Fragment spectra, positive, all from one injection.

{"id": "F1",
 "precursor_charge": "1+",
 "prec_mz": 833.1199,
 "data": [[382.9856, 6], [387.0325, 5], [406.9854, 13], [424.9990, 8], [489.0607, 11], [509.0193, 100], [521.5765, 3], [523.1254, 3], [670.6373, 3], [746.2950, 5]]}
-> Unassigned. tR 240 s.

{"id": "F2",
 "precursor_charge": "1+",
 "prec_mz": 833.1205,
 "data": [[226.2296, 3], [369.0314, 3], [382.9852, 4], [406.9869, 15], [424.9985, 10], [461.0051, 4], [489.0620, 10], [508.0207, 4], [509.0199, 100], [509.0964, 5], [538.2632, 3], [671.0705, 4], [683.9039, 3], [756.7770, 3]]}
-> No confident match or formula. tR 241 s.

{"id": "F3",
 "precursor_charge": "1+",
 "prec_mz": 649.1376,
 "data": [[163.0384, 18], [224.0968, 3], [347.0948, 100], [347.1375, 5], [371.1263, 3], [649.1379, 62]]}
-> The ion is C27H30NaO17+. Class: Flavonoids. Confidence 0.96. tR 249 s.
Annotated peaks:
- m/z 649.1379 C27H30NaO17+ (precursor)
- m/z 347.0948 C12H20NaO10+
- m/z 163.0384 C9H7O3+
Ranked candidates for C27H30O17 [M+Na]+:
- Hypoletin 8-gentiobioside, O=c1cc(-c2ccc(O)c(O)c2)oc2c(OC3OC(COC4OC(CO)C(O)C(O)C4O)C(O)C(O)C3O)c(O)cc(O)c12: 6%
- O=c1cc(-c2cc(O)c(O)c(OC3OC(COC4OC(CO)C(O)C(O)C4O)C(O)C(O)C3O)c2)oc2cc(O)cc(O)c12: 4%
- O=c1cc(-c2ccc(O)c(O)c2)oc2cc(OC3OC(COC4OC(CO)C(O)C(O)C4O)C(O)C(O)C3O)c(O)c(O)c12: 4%
- 6-hydroxyluteolin 7-O-laminaribioside, O=c1cc(-c2ccc(O)c(O)c2)oc2cc(OC3OC(CO)C(O)C(OC4OC(CO)C(O)C(O)C4O)C3O)c(O)c(O)c12: 3%
- not listed: 83%

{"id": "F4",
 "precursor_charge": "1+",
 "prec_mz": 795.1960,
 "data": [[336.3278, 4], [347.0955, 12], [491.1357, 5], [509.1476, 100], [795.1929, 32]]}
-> Likely formula C33H40O21 ([M+Na]+, ion C33H40NaO21+). Class: Flavonoids. Confidence 0.94. tR 250 s.
Annotated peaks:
- m/z 795.1929 C33H40NaO21+ (precursor)
- m/z 509.1476 C18H30NaO15+
- m/z 491.1357 C18H28NaO14+
- m/z 347.0955 C12H20NaO10+
Ranked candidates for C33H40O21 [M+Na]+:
- Kaempferol 3-sophorotrioside, O=c1c(OC2OC(CO)C(O)C(O)C2OC2OC(CO)C(O)C(O)C2OC2OC(CO)C(O)C(O)C2O)c(-c2ccc(O)cc2)oc2cc(O)cc(O)c12: 12%
- not listed: 88%

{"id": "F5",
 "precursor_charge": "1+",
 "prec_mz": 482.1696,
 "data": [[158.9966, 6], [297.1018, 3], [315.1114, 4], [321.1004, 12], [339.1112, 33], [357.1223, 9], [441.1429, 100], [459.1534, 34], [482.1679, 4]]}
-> Unassigned. tR 267 s.

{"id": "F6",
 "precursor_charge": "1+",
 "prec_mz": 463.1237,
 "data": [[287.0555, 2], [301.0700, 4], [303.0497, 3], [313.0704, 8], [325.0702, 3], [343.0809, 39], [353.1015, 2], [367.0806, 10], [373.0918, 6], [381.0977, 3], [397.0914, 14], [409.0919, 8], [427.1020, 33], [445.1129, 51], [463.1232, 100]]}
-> The ion is C22H23O11+. Class: Flavonoids. Confidence 1.00. tR 275 s.
Annotated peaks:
- m/z 463.1232 C22H23O11+ (precursor)
- m/z 445.1129 C22H21O10+
- m/z 427.1020 C22H19O9+
- m/z 409.0919 C22H17O8+
- m/z 397.0914 C21H17O8+
- m/z 381.0977 C21H17O7+
- m/z 373.0918 C19H17O8+
- m/z 367.0806 C20H15O7+
- m/z 343.0809 C18H15O7+
- m/z 325.0702 C18H13O6+
- m/z 313.0704 C17H13O6+
- m/z 303.0497 C15H11O7+
- m/z 301.0700 C16H13O6+
- m/z 287.0555 C15H11O6+

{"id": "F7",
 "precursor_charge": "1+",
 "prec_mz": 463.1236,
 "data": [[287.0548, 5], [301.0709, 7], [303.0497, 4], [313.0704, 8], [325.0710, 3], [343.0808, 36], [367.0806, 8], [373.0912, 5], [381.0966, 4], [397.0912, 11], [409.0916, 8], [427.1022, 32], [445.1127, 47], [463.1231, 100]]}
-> The ion is C22H23O11+. Class: Flavonoids. Confidence 1.00. tR 276 s.
Annotated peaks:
- m/z 463.1231 C22H23O11+ (precursor)
- m/z 445.1127 C22H21O10+
- m/z 427.1022 C22H19O9+
- m/z 409.0916 C22H17O8+
- m/z 397.0912 C21H17O8+
- m/z 381.0966 C21H17O7+
- m/z 373.0912 C19H17O8+
- m/z 367.0806 C20H15O7+
- m/z 343.0808 C18H15O7+
- m/z 325.0710 C18H13O6+
- m/z 313.0704 C17H13O6+
- m/z 303.0497 C15H11O7+
- m/z 301.0709 C16H13O6+
- m/z 287.0548 C15H11O6+

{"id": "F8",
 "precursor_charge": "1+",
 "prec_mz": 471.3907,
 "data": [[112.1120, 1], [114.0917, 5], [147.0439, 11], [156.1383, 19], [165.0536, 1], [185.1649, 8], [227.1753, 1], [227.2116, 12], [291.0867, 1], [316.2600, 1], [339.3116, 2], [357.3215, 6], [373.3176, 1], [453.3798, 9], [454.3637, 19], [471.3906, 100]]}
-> Likely formula C25H50N4O4 ([M+H]+, ion C25H51N4O4+). Class: Fatty Acyls. Confidence 0.95. tR 276 s.
Annotated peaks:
- m/z 471.3906 C25H51N4O4+ (precursor)
- m/z 454.3637 C25H48N3O4+
- m/z 453.3798 C25H49N4O3+
- m/z 357.3215 C19H41N4O2+
- m/z 339.3116 C19H39N4O+
- m/z 316.2600 C16H34N3O3+
- m/z 227.2116 C13H27N2O+
- m/z 227.1753 C12H23N2O2+
- m/z 185.1649 C10H21N2O+
- m/z 156.1383 C9H18NO+
- m/z 147.0439 C9H7O2+
- m/z 114.0917 C6H12NO+

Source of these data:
Sample origin: Lathyrus oleraceus
Mass spectrometer: Orbitrap Fusion
Setting: botanical garden, adult live plants
Project: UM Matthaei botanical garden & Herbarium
